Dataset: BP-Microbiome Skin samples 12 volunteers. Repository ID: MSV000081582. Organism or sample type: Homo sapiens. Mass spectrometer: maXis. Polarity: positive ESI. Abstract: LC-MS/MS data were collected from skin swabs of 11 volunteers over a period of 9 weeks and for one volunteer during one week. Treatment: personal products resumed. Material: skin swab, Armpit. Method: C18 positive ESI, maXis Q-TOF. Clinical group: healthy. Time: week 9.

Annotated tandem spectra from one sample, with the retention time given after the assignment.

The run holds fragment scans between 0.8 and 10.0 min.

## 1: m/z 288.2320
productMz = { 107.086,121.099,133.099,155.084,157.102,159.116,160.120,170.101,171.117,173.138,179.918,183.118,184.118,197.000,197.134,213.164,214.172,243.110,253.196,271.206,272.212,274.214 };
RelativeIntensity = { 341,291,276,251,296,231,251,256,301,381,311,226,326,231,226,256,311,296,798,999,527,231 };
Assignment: Composition C19H30NO+; not identified further. (p = 0.94). Retention time: 4.2 min.
Peak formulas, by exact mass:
  107.086 C8H11+
  155.084 C12H11+
  157.102 C12H13+
  159.116 C12H15+
  171.117 C13H15+
  213.164 C16H21+ (loss of C3H9NO)
  253.196 C19H25+ (loss of H2O + NH3)
  271.206 C19H27O+ (loss of NH3)
  274.214 C18H28NO+ (loss of CH2)
Chance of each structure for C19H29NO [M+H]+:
  CC12CCC3C(CC=C4CC(N)CCC43C)C1CCC2=O: 0.19
  CC12CCC(O)CC1=CC=C1C2CCC2(C)C(N)CCC12: 0.19
  CC12CCC3C(CCC4=CC(N)CCC43C)C1CCC2=O: 0.06
  not listed: 0.56

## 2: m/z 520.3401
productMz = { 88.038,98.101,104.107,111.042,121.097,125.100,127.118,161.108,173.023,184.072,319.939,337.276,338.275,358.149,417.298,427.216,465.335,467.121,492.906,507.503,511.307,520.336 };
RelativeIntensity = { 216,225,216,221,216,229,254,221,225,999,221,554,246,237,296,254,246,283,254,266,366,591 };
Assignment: lysophosphatidylcholine; LPC 18:2; C26H50NO7P; [M+H]+. Retention time: 5.9 min.
Peak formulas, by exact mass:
  88.038 C3H6NO2+
  104.107 C5H14NO+
  184.072 C5H15NO4P+
  417.298 C26H41O4+
  465.335 C24H50O6P+ (loss of C2HNO)
  520.336 C26H51NO7P+ (precursor)

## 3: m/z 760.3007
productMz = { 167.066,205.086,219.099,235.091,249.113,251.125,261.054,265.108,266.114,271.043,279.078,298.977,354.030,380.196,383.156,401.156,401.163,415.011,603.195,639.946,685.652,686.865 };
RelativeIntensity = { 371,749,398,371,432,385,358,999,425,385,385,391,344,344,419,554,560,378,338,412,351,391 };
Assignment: Composition C34H50NO18+; not identified further. Class: Lignan glycosides. (p = 0.91). Retention time: 2.8 min.
Peak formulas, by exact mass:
  205.086 C12H13O3+
  249.113 C14H17O4+
  251.125 C14H19O4+
  261.054 C17H9O3+
  265.108 C14H17O5+
  271.043 C11H11O8+
  279.078 C21H11O+
  354.030 C10H12NO13+
  383.156 C15H27O11+
  603.195 C26H35O16+

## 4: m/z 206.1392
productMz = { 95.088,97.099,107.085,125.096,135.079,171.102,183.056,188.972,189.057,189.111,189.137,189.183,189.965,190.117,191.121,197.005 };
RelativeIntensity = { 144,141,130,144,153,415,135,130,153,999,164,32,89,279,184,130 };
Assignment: Composition C9H20NO4+; not identified further. (p = 0.96). Retention time: 3.2 min.
Peak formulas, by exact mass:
  107.085 C8H11+ (loss of CH9NO4)
  125.096 C8H13O+ (loss of CH7NO3)
  171.102 C9H15O3+ (loss of H2O + NH3)
  189.111 C9H17O4+ (loss of NH3)
Chance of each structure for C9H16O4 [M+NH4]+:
  Azelaic acid, O=C(O)CCCCCCCC(=O)O: 0.43
  not listed: 0.57

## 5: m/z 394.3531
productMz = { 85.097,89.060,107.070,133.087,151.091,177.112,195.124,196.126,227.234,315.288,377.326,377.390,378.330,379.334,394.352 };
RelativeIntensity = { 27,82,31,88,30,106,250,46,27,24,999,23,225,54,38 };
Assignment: Ion C21H48NO5+, likely [M+NH4]+ of C21H44O5; structure open. Class: Organooxygen compounds. (p = 0.97). Retention time: 7.3 min.
Peak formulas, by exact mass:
  195.124 C8H19O5+
  377.326 C21H45O5+ (loss of NH3)
  394.352 C21H48NO5+ (precursor)
Chance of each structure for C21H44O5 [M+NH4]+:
  2-[2-[2-(2-tridecoxyethoxy)ethoxy]ethoxy]ethanol, CCCCCCCCCCCCCOCCOCCOCCOCCO: 0.24
  2-[2-[2-[2-(11-methyldodecoxy)ethoxy]ethoxy]ethoxy]ethanol, CC(C)CCCCCCCCCCOCCOCCOCCOCCO: 0.10
  CCCCCCCCCC(C)CCOCCOCCOCCOCCO (in silico): 0.03
  not listed: 0.63

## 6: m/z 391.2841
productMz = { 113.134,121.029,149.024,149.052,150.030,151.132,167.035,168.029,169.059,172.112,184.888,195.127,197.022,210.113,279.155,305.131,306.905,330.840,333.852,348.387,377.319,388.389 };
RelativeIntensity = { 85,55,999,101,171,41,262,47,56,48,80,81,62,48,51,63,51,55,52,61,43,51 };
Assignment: Ion C24H39O4+, likely [M+H]+ of C24H38O4; structure open. Class: Benzene and substituted derivatives. (p = 0.95). Retention time: 8.7 min.
Peak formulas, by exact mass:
  113.134 C8H17+
  121.029 C7H5O2+
  149.024 C8H5O3+
  167.035 C8H7O4+

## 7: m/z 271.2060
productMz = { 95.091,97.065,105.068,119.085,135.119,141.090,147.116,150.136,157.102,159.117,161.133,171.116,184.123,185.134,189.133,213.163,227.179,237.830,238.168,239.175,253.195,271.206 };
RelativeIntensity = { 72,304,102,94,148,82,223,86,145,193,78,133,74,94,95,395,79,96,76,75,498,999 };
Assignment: Composition C19H27O+; not identified further. (p = 0.97). Retention time: 4.2 min.
Peak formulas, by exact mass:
  97.065 C6H9O+
  119.085 C9H11+
  147.116 C11H15+
  157.102 C12H13+
  159.117 C12H15+
  161.133 C12H17+
  171.116 C13H15+
  213.163 C16H21+ (loss of C3H6O)
  227.179 C17H23+ (loss of C2H4O)
  253.195 C19H25+ (loss of H2O)
  271.206 C19H27O+ (precursor)

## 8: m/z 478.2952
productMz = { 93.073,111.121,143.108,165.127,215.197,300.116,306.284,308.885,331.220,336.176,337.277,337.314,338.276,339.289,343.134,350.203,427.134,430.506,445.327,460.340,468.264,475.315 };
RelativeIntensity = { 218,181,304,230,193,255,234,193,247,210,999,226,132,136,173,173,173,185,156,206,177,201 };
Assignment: [M+H]+ of LPE 18:2, C23H44NO7P (rule-based lipid annotation). Double-bond position and branching are not determined. Retention time: 5.7 min.
Peak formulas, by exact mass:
  143.108 C8H15O2+
  165.127 C11H17O+
  339.289 C21H39O3+

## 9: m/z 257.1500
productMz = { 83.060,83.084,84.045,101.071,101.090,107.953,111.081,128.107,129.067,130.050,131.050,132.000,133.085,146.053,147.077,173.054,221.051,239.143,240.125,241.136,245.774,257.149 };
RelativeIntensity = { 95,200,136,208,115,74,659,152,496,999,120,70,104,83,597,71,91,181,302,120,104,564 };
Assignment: Ion C12H21N2O4+, likely [M+H]+ of C12H20N2O4; structure open. Class: Carboxylic acids and derivatives. (p = 0.91). Retention time: 2.1 min.
Peak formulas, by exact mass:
  83.060 C4H7N2+
  84.045 C4H6NO+
  101.071 C4H9N2O+
  111.081 C7H11O+
  128.107 C7H14NO+
  130.050 C5H8NO3+
  131.050 C9H7O+
  133.085 C6H13O3+
  147.077 C5H11N2O3+
  173.054 C6H9N2O4+ (loss of C6H12)
  240.125 C12H18NO4+ (loss of NH3)
  257.149 C12H21N2O4+ (precursor)
Chance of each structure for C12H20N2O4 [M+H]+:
  N(2)-[(2E)-3-methylhex-2-enoyl]-glutamine, CCCC(C)=CC(=O)NC(CCC(N)=O)C(=O)O: 0.30
  5-amino-2-(hept-2-enoylamino)-5-oxopentanoic acid, CCCCC=CC(=O)NC(CCC(N)=O)C(=O)O (in silico): 0.03
  not listed: 0.67

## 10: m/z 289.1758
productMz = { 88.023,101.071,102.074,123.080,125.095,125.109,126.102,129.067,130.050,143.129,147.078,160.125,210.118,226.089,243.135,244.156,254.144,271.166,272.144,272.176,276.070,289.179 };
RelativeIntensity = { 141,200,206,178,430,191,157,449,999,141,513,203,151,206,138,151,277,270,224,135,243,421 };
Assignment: Ion C13H25N2O5+, likely [M+H]+ of C13H24N2O5; structure open. Class: Carboxylic acids and derivatives. (p = 0.93). Retention time: 2.8 min.
Peak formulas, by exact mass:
  101.071 C4H9N2O+
  123.080 C8H11O+
  125.095 C8H13O+
  129.067 C5H9N2O2+
  130.050 C5H8NO3+
  243.135 C11H19N2O4+ (loss of C2H6O)
  244.156 C12H22NO4+ (loss of CH3NO)
  271.166 C13H23N2O4+ (loss of H2O)
Chance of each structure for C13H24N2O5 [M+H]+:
  5-amino-2-(3-hydroxyoctanoylamino)-5-oxopentanoic acid, CCCCCC(O)CC(=O)NC(CCC(N)=O)C(=O)O (in silico): 0.11
  CCCCC(C)(O)CC(=O)NC(CCC(N)=O)C(=O)O: 0.08
  not listed: 0.81
